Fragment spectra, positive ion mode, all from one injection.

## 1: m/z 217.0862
top, over 70% | 217.0863 [C13H13O3+ (precursor)]
high, 30 to 70% | 156.0572 [C11H8O+•]
mid, 10 to 30% | 184.0523 [C12H8O2+•],202.0627 [C12H10O3+•]
low, up to 10% | 57.0341 [C3H5O+ (loss of C10H8O2)],69.0701 [C5H9+ (loss of C8H4O3)],79.0545 [C6H7+ (loss of C7H6O3)],81.0702 [C6H9+ (loss of C7H4O3)],83.0860,93.0701 [C7H9+ (loss of C6H4O3)],125.0969,128.0618,135.1069,135.1170,171.1174,172.8259
ID: Composition C13H13O3+; not identified further. May be an in-source fragment. It comes off at 175 s.

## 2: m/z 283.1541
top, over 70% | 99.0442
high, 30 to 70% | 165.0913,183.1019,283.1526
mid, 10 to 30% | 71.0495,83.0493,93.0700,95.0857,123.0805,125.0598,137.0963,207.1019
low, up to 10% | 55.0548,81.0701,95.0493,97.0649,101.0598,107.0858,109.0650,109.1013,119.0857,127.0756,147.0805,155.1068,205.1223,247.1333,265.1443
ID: No annotation. It comes off at 177 s.

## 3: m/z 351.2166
top, over 70% | 351.2166 [C20H31O5+ (precursor)]
high, 30 to 70% | 99.0442 [C5H7O2+],315.1958 [C20H27O3+ (loss of 2 H2O)]
mid, 10 to 30% | 85.0650 [C5H9O+],93.0701 [C7H9+],95.0492 [C6H7O+],95.0856 [C7H11+],99.0806 [C6H11O+],101.0598 [C5H9O2+],105.0704 [C8H9+],107.0857 [C8H11+],109.0650 [C7H9O+],109.1013 [C8H13+],123.0805,125.0963 [C8H13O+],135.0806 [C9H11O+],137.0961 [C9H13O+],139.0756 [C8H11O2+],145.1016 [C11H13+],149.0965 [C10H13O+],151.1118 [C10H15O+],153.0917 [C9H13O2+ (loss of C11H18O3)],159.1169 [C12H15+ (loss of C8H16O5)],161.0597 [C10H9O2+ (loss of C10H22O3)],165.0910 [C10H13O2+ (loss of C10H18O3)],167.1073 [C10H15O2+ (loss of C10H16O3)],171.1172 [C13H15+ (loss of C7H16O5)],189.1281 [C13H17O+ (loss of C7H14O4)],195.1019 [C11H15O3+ (loss of C9H16O2)],205.1231 [C13H17O2+ (loss of C7H14O3)],211.0946,223.1345,293.1754 [C17H25O4+ (loss of C3H6O)],297.1841,333.1685,333.2065 [C20H29O4+ (loss of H2O)]
ID: Composition C20H31O5+; not identified further. It comes off at 178 s.

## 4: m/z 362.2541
top, over 70% | 76.0396 [C2H6NO2+]
high, 30 to 70% | 81.0701 [C6H9+],95.0856 [C7H11+],109.1013 [C8H13+],251.2007 [C16H27O2+ (loss of C2H9NO4)],326.2328 [C18H32NO4+ (loss of 2 H2O)]
mid, 10 to 30% | 67.0546 [C5H7+],93.0701 [C7H9+],97.1012 [C7H13+],99.0441 [C5H7O2+],107.0857 [C8H11+],121.1015 [C9H13+],123.1169 [C9H15+],133.1015 [C10H13+],135.1169 [C10H15+],149.1326 [C11H17+],167.0701 [C9H11O3+ (loss of C9H25NO3)],215.1796 [C16H23+ (loss of C2H13NO6)],233.1902 [C16H25O+ (loss of C2H11NO5)],280.2275 [C17H30NO2+ (loss of CH6O4)],308.2225 [C18H30NO3+ (loss of 3 H2O)]
low, up to 10% | 69.0704 [C5H9+],74.0968 [C4H12N+],79.0546 [C6H7+],83.0857 [C6H11+],85.0651 [C5H9O+],91.0544 [C7H7+],105.0702 [C8H9+],111.0806 [C7H11O+],119.0859 [C9H11+],137.0962 [C9H13O+],145.1012 [C11H13+],147.1170 [C11H15+],159.1168 [C12H15+],173.1333 [C13H17+ (loss of C5H19NO6)],269.2120 [C16H29O3+ (loss of C2H7NO3)]
ID: Ion C18H36NO6+, likely [M+H]+ of C18H35NO6; structure open. Likely class: Carboxylic acids and derivatives. It comes off at 179 s.
Chance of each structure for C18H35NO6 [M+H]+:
  O=C(O)CNC(=O)CCCCCCCC(O)C(O)CCCCCCO (in silico) 0.16
  something else 0.84

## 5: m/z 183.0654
top, over 70% | 95.0493 [C6H7O+ (loss of C3H4O3)],123.0442 [C7H7O2+ (loss of C2H4O2)]
high, 30 to 70% | 97.0649 [C6H9O+ (loss of C3H2O3)],123.0805,155.0705 [C8H11O3+ (loss of CO)]
mid, 10 to 30% | 71.0495 [C4H7O+ (loss of C5H4O3)],81.0701 [C6H9+ (loss of C3H2O4)],93.0700 [C7H9+ (loss of C2H2O4)],95.0856 [C7H11+ (loss of C2O4)],98.9843,99.0441 [C5H7O2+ (loss of C4H4O2)],99.0806 [C6H11O+ (loss of C3O3)],119.0856,125.0598 [C7H9O2+ (loss of C2H2O2)],127.0156,137.0963,140.0469 [C7H8O3+•],147.0806,165.0913
low, up to 10% | 55.0548 [C4H7+ (loss of C5H4O4)],67.0546 [C5H7+ (loss of C4H4O4)],73.0652,85.0286 [C4H5O2+ (loss of C5H6O2)],85.0650 [C5H9O+ (loss of C4H2O3)],105.0700 [C8H9+ (loss of CH2O4)],107.0855,109.0649 [C7H9O+ (loss of C2H2O3)],109.1014,155.1065,183.0666 [C9H11O4+ (precursor)]
ID: Ion C9H11O4+, likely [M+H]+ of C9H10O4; structure open. It comes off at 180 s.

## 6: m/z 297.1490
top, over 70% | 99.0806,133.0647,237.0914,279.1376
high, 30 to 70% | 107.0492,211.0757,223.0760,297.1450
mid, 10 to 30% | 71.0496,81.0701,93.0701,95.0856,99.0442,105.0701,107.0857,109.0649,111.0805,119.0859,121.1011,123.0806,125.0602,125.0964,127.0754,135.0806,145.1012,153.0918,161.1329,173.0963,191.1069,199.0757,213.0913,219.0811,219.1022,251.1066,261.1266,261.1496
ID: No confident match or formula. It comes off at 183 s.

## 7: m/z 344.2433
top, over 70% | 76.0396 [C2H6NO2+]
high, 30 to 70% | 81.0701 [C6H9+],95.0855 [C7H11+],109.1012 [C8H13+],121.1012 [C9H13+],181.0497 [C9H9O4+ (loss of C9H25NO)],182.0531,251.2008 [C16H27O2+ (loss of C2H7NO3)],326.2335 [C18H32NO4+ (loss of H2O)]
mid, 10 to 30% | 55.0548 [C4H7+],67.0546 [C5H7+],83.0859 [C6H11+],93.0700 [C7H9+],99.0442 [C5H7O2+],107.0855 [C8H11+],123.1170 [C9H15+],125.0962 [C8H13O+],127.0754 [C7H11O2+],133.1010 [C10H13+],135.1172 [C10H15+],145.1015 [C11H13+ (loss of C7H21NO5)],149.1326 [C11H17+ (loss of C7H17NO5)],215.1794 [C16H23+ (loss of C2H11NO5)],233.1910 [C16H25O+ (loss of C2H9NO4)],280.2273 [C17H30NO2+ (loss of CH2O2 + H2O)],308.2228 [C18H30NO3+ (loss of 2 H2O)]
low, up to 10% | 131.0857 [C10H11+],137.0961 [C9H13O+],139.1120 [C9H15O+],147.1168 [C11H15+ (loss of C7H19NO5)],159.1177 [C12H15+ (loss of C6H19NO5)],173.1324 [C13H17+ (loss of C5H17NO5)],269.2115 [C16H29O3+ (loss of C2H5NO2)],291.1577,309.1708,312.3653
ID: Ion C18H34NO5+, likely [M+H]+ of C18H33NO5; structure open. Likely class: Carboxylic acids and derivatives. It comes off at 183 s.
Chance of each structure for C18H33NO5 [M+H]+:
  O=C(O)CNC(=O)CCCCCCCCC(=O)CCCCCCO (in silico) 0.13
  something else 0.87

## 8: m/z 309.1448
top, over 70% | 291.1342 [C15H19N2O4+ (loss of H2O)]
mid, 10 to 30% | 71.0859 [C5H11+],309.1439 [C15H21N2O5+ (precursor)]
low, up to 10% | 99.0442 [C5H7O2+],99.0806 [C6H11O+],121.0398 [C6H5N2O+ (loss of C9H16O4)],273.1236 [C15H17N2O3+ (loss of 2 H2O)]
ID: Ion C15H21N2O5+, likely [M+H]+ of C15H20N2O5; structure open. It comes off at 184 s.

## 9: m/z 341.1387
top, over 70% | 137.0599 [C8H9O2+]
high, 30 to 70% | 99.0440 [C5H7O2+],175.0760 [C11H11O2+ (loss of C9H10O3)]
mid, 10 to 30% | 81.0700 [C6H9+],83.0493 [C5H7O+],93.0702 [C7H9+],95.0857 [C7H11+],97.0649 [C6H9O+],107.0855 [C8H11+],109.0650 [C7H9O+],111.0804 [C7H11O+],119.0857 [C9H11+],123.0811,125.0963 [C8H13O+],135.0801 [C9H11O+],151.0759 [C9H11O2+ (loss of C11H10O3)],153.0915 [C9H13O2+ (loss of C11H8O3)],161.0597 [C10H9O2+ (loss of C10H12O3)],167.0710 [C9H11O3+ (loss of C11H10O2)],187.0758 [C12H11O2+ (loss of C8H10O3)],251.1070 [C17H15O2+ (loss of C3H6O3)],279.0993
low, up to 10% | 59.0497 [C3H7O+],71.0496 [C4H7O+],85.0648 [C5H9O+],101.0601 [C5H9O2+],121.1011 [C9H13+],125.0595 [C7H9O2+],133.0647 [C9H9O+],155.1070 [C9H15O2+ (loss of C11H6O3)],159.0810 [C11H11O+ (loss of C9H10O4)],163.1129 [C11H15O+ (loss of C9H6O4)],283.1545,305.1768,311.1273 [C19H19O4+ (loss of CH2O)],323.1870
ID: Best ion formula, uncertain: C20H21O5+. It comes off at 194 s.

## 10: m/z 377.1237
top, over 70% | 151.0392 [C8H7O3+]
high, 30 to 70% | 178.0628 [C10H10O3+•],196.0733 [C10H12O4+•]
mid, 10 to 30% | 107.0856 [C8H11+],131.0493 [C9H7O+],137.0600 [C8H9O2+],147.0440 [C9H7O2+],151.0754 [C9H11O2+],153.0554 [C8H9O3+],162.0681 [C10H10O2+•],163.0756 [C10H11O2+],167.0706 [C9H11O3+],179.0708 [C10H11O3+ (loss of C9H10O5)],181.0496 [C9H9O4+ (loss of C10H12O4)],327.1233
low, up to 10% | 95.0494 [C6H7O+],95.0857 [C7H11+],99.0442 [C5H7O2+],109.0652 [C7H9O+],119.0493 [C8H7O+],121.0651 [C8H9O+],121.1013 [C9H13+],123.0443 [C7H7O2+],123.0806,125.0598 [C7H9O2+],125.0964 [C8H13O+],127.1120 [C8H15O+],133.1014 [C10H13+],135.0807 [C9H11O+],149.0600 [C9H9O2+],149.0963 [C10H13O+],150.0674,161.0597 [C10H9O2+],165.0537,177.0550 [C10H9O3+],195.0657 [C10H11O4+ (loss of C9H10O4)]
ID: Ion C19H21O8+, likely [M+H]+ of C19H20O8; structure open. It comes off at 199 s.

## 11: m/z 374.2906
top, over 70% | 311.2220 [C18H31O4+ (loss of C2H9NO)]
high, 30 to 70% | 193.1588 [C13H21O+ (loss of C7H19NO4)],211.1694 [C13H23O2+ (loss of C7H17NO3)],293.2112 [C18H29O3+ (loss of C2H11NO2)]
mid, 10 to 30% | 71.0495 [C4H7O+],99.0442 [C5H7O2+],105.0699 [C8H9+],107.0860 [C8H11+],109.1016 [C8H13+],123.0807,127.0754 [C7H11O2+],127.1122 [C8H15O+],155.1068 [C9H15O2+],175.1486 [C13H19+ (loss of C7H21NO5)],189.1278 [C13H17O+ (loss of C7H23NO4)],275.2008 [C18H27O2+ (loss of C2H13NO3)]
low, up to 10% | 59.0498 [C3H7O+],83.0859 [C6H11+],85.0650 [C5H9O+],93.0699 [C7H9+],95.0494 [C6H7O+],99.0808 [C6H11O+],109.0650 [C7H9O+],111.0806 [C7H11O+],125.0962 [C8H13O+],133.1015 [C10H13+],135.1169 [C10H15+],137.0963 [C9H13O+],143.0706 [C7H11O3+],147.1168 [C11H15+],153.0903 [C9H13O2+],159.1186,165.1276 [C11H17O+],167.0693,171.1169 [C13H15+],257.1899 [C18H25O+ (loss of C2H15NO4)]
ID: Best ion formula, uncertain: C20H40NO5+. Another ion of the same compound would help confirm this. It comes off at 204 s.

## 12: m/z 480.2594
top, over 70% | 107.0493 [C7H7O+]
high, 30 to 70% | 283.1697 [C19H23O2+ (loss of C6H15NO6)]
mid, 10 to 30% | 189.1276 [C13H17O+]
low, up to 10% | 85.0286 [C4H5O2+],133.0647 [C9H9O+],147.0806 [C10H11O+]
ID: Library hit: 2-[1,7-bis(4-hydroxyphenyl)heptan-3-yloxy]-6-(hydroxymethyl)oxane-3,4,5-triol; C25H34O8; [M+NH4]+; OCC1OC(OC(CCCCc2ccc(O)cc2)CCc2ccc(O)cc2)C(O)C(O)C1O. Regioisomers cannot be ruled out by MS2. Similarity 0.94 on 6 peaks. It comes off at 208 s.

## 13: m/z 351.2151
top, over 70% | 351.2147 [C18H32NaO5+ (precursor)]
mid, 10 to 30% | 153.0912 [C9H13O2+ (loss of C9H19NaO3)],211.1331 [C12H19O3+ (loss of C6H13NaO2)]
low, up to 10% | 69.0338,71.0494,83.0495,85.0648,93.0698 [C7H9+],95.0856 [C7H11+],97.0647,99.0442 [C5H7O2+],105.0699,107.0857,109.0649,111.0805,119.0856,121.1013,123.0805,125.0593,125.0962,127.0754,131.0854,133.1016 [C10H13+],135.0807 [C9H11O+],141.0909,147.1170,149.0963 [C10H13O+],151.1126 [C10H15O+],165.0913 [C10H13O2+ (loss of C8H19NaO3)],165.1277,167.1067,175.1118 [C12H15O+ (loss of C6H17NaO4)],183.1022,193.1223 [C12H17O2+ (loss of C6H15NaO3)],315.1965,333.2037 [C18H30NaO4+ (loss of H2O)]
ID: Tentative: FA 18:2;O3 (C18H32O5, [M+Na]+). (fatty acid). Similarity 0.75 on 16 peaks. It comes off at 209 s.

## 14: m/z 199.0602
top, over 70% | 140.0470 [C7H8O3+•]
high, 30 to 70% | 85.0286 [C4H5O2+ (loss of C5H6O3)],95.0493 [C6H7O+ (loss of C3H4O4)]
mid, 10 to 30% | 71.0495 [C4H7O+ (loss of C5H4O4)],107.0857,123.0439 [C7H7O2+ (loss of C2H4O3)],153.0914,153.1278,155.0705 [C8H11O3+ (loss of CO2)]
low, up to 10% | 67.0546 [C5H7+ (loss of C4H4O5)],79.0546 [C6H7+ (loss of C3H4O5)],81.0701 [C6H9+ (loss of C3H2O5)],93.0698 [C7H9+ (loss of C2H2O5)],95.0857,97.0651 [C6H9O+ (loss of C3H2O4)],99.0442 [C5H7O2+ (loss of C4H4O3)],106.9921,109.0649 [C7H9O+ (loss of C2H2O4)],111.0440 [C6H7O2+ (loss of C3H4O3)],111.0806 [C7H11O+ (loss of C2O4)],121.1006,123.0808,125.0963,135.0804,135.1170,139.1124,145.1014,158.0035,163.0760,163.1121,181.0503 [C9H9O4+ (loss of H2O)],181.0863,181.1225,199.0601 [C9H11O5+ (precursor)]
ID: Ion C9H11O5+, likely [M+H]+ of C9H10O5; structure open. Likely class: Benzene and substituted derivatives. It comes off at 210 s.
Chance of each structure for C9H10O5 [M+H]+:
  Syringic acid, COc1cc(C(=O)O)cc(OC)c1O 0.30
  3-Hydroxy-4,5-dimethoxybenzoic acid, COc1cc(C(=O)O)cc(O)c1OC 0.17
  something else 0.53

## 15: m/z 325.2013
top, over 70% | 83.0494 [C5H7O+]
high, 30 to 70% | 135.0805 [C9H11O+ (loss of C9H18O4)],289.1805 [C18H25O3+ (loss of 2 H2O)]
mid, 10 to 30% | 71.0495 [C4H7O+],71.0859 [C5H11+],81.0701 [C6H9+],85.0650 [C5H9O+],93.0701 [C7H9+],95.0857 [C7H11+],97.0649 [C6H9O+],99.0442 [C5H7O2+],99.0806 [C6H11O+],105.0699 [C8H9+],107.0856 [C8H11+],109.0650 [C7H9O+],109.1012 [C8H13+],111.0806 [C7H11O+],113.0598 [C6H9O2+],119.0858 [C9H11+],121.0648 [C8H9O+],121.1012 [C9H13+],123.0807,125.0600 [C7H9O2+],125.0961 [C8H13O+],133.1015 [C10H13+ (loss of C8H16O5)],137.0964 [C9H13O+ (loss of C9H16O4)],139.0757 [C8H11O2+ (loss of C10H18O3)],145.1013 [C11H13+ (loss of C7H16O5)],149.0965 [C10H13O+ (loss of C8H16O4)],151.1117 [C10H15O+ (loss of C8H14O4)],153.0911 [C9H13O2+ (loss of C9H16O3)],163.1115 [C11H15O+ (loss of C7H14O4)],165.0915 [C10H13O2+ (loss of C8H16O3)],167.1068 [C10H15O2+ (loss of C8H14O3)],183.1021 [C10H15O3+ (loss of C8H14O2)],307.1916 [C18H27O4+ (loss of H2O)]
ID: Composition C18H29O5+; not identified further. It comes off at 214 s.

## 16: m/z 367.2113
top, over 70% | 367.2101 [C20H31O6+ (precursor)]
high, 30 to 70% | 99.0443 [C5H7O2+]
mid, 10 to 30% | 93.0701 [C7H9+],95.0856 [C7H11+],107.0855 [C8H11+],109.0649 [C7H9O+],123.0806,125.0962 [C8H13O+],149.0966 [C10H13O+],165.0912 [C10H13O2+],183.1020 [C10H15O3+ (loss of C10H16O3)],209.1179 [C12H17O3+ (loss of C8H14O3)]
low, up to 10% | 71.0495 [C4H7O+],81.0702 [C6H9+],95.0491 [C6H7O+],97.0647 [C6H9O+],105.0701 [C8H9+],109.1012 [C8H13+],111.0807 [C7H11O+],119.0852 [C9H11+],121.1013 [C9H13+],125.0600 [C7H9O2+],127.1115 [C8H15O+],133.1011 [C10H13+],137.0959 [C9H13O+],139.0757 [C8H11O2+],147.0805 [C10H11O+],147.1168 [C11H15+],153.0907 [C9H13O2+],155.1065 [C9H15O2+],161.0964 [C11H13O+],167.1066 [C10H15O2+],187.1119 [C13H15O+ (loss of C7H16O5)],267.1594 [C15H23O4+ (loss of C5H8O2)],331.1931,349.2001
ID: Composition C20H31O6+; not identified further. It comes off at 214 s.

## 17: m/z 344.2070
top, over 70% | 183.1018 [C10H15O3+ (loss of C7H15NO3)],327.1805 [C17H27O6+ (loss of NH3)]
high, 30 to 70% | 273.1479 [C17H21O3+ (loss of H9NO3)],309.1699 [C17H25O5+ (loss of H2O + NH3)]
mid, 10 to 30% | 99.0442 [C5H7O2+],109.0647 [C7H9O+],123.0803,153.0910 [C9H13O2+ (loss of C8H17NO4)],165.0913 [C10H13O2+ (loss of C7H17NO4)],169.1230 [C10H17O2+ (loss of C7H13NO4)],267.1593 [C15H23O4+ (loss of C2H7NO2)],291.1603 [C17H23O4+ (loss of 2 H2O + NH3)]
low, up to 10% | 59.0497 [C3H7O+],78.0957,81.0701 [C6H9+],93.0701 [C7H9+],107.0852 [C8H11+],109.1014 [C8H13+],111.0807 [C7H11O+],121.1011 [C9H13+],122.9515,125.0964 [C8H13O+],135.0814 [C9H11O+],137.0962 [C9H13O+],139.0760 [C8H11O2+],145.1023 [C11H13+ (loss of C6H17NO6)],147.0807 [C10H11O+ (loss of C7H19NO5)],163.1117 [C11H15O+ (loss of C6H15NO5)],171.1018 [C9H15O3+ (loss of C8H15NO3)],195.1012 [C11H15O3+ (loss of C6H15NO3)],231.1387 [C15H19O2+ (loss of C2H11NO4)],245.1527,291.1921,309.2026,312.3795,344.2033 [C17H30NO6+ (precursor)]
ID: Ion C17H30NO6+, likely [M+NH4]+ of C17H26O6; structure open. It comes off at 215 s.

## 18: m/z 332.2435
top, over 70% | 251.1644 [C15H23O3+ (loss of C2H11NO2)]
high, 30 to 70% | 233.1539 [C15H21O2+ (loss of C2H13NO3)]
mid, 10 to 30% | 99.0442 [C5H7O2+],123.0806,125.0963 [C8H13O+],133.1012 [C10H13+ (loss of C7H21NO5)],151.1120 [C10H15O+ (loss of C7H19NO4)],169.1226 [C10H17O2+ (loss of C7H17NO3)],175.1121 [C12H15O+ (loss of C5H19NO4)]
low, up to 10% | 85.0650 [C5H9O+],93.0700 [C7H9+],95.0858 [C7H11+],109.0648 [C7H9O+],135.0804 [C9H11O+ (loss of C8H23NO4)],137.0597 [C8H9O2+ (loss of C9H25NO3)],141.0914 [C8H13O2+ (loss of C9H21NO3)],153.0914 [C9H13O2+ (loss of C8H21NO3)],157.1010 [C12H13+ (loss of C5H21NO5)],173.1326 [C13H17+ (loss of C4H17NO5)],191.1435,193.1224,215.1434 [C15H19O+ (loss of C2H15NO4)]
ID: Best ion formula, uncertain: C17H34NO5+. It comes off at 217 s.

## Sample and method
Species: Homo sapiens
Mass spectrometer: Q Exactive
Material: skin swab
Title: Pharm vs Control Skin study
Tags: Skin, Metabolomics, Drugs
